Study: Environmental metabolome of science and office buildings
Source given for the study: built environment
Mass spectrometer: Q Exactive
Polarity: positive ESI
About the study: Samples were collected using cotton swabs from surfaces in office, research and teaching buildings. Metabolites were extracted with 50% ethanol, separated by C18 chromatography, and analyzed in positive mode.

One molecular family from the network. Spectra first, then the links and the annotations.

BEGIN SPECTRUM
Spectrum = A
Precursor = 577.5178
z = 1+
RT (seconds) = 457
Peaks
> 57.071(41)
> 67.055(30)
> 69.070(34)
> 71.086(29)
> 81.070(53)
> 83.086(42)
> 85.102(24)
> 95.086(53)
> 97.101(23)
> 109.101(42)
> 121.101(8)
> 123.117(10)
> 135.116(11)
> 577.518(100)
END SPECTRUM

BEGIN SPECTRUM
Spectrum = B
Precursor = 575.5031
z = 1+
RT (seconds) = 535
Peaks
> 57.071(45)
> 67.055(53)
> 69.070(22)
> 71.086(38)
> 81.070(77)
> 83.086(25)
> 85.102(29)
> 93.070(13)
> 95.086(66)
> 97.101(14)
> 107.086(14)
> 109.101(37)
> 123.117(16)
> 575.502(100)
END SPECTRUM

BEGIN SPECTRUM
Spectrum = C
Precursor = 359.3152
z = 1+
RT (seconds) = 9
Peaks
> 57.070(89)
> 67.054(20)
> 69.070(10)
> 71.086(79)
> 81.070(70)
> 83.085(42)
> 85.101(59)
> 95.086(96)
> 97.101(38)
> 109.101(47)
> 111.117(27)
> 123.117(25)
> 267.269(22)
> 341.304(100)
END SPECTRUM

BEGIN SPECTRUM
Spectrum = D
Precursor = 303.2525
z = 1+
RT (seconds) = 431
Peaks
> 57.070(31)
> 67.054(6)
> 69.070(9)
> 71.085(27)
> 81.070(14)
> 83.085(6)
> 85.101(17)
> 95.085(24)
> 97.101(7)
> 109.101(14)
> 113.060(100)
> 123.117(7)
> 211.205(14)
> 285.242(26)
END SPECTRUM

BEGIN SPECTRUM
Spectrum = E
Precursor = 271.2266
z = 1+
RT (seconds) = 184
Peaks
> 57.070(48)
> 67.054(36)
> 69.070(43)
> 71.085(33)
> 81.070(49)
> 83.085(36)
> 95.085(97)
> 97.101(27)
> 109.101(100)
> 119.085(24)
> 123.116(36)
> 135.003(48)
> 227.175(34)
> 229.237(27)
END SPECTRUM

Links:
B to A: +2.015, +H2
C to A: +218.203, +C16H26
E to A: +306.291, +C21H38O
D to C: +56.063, +C4H8

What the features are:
A: Tentative composition C37H69O4+.
B: Likely formula C37H68O5 ([M+H-H2O]+, ion C37H67O4+). Likely class: Glycerolipids.
C: Assigned ions: 341.304 C21H41O3+, 95.086 C7H11+, 85.101 C6H13+, 81.070 C6H9+, 71.086 C5H11+, 57.070 C4H9+. Likely formula C21H42O4 ([M+H]+, ion C21H43O4+). Likely class: Glycerolipids.
E: Composition C16H31O3+; not identified further.
D: Likely formula C17H34O4 ([M+H]+, ion C17H35O4+).
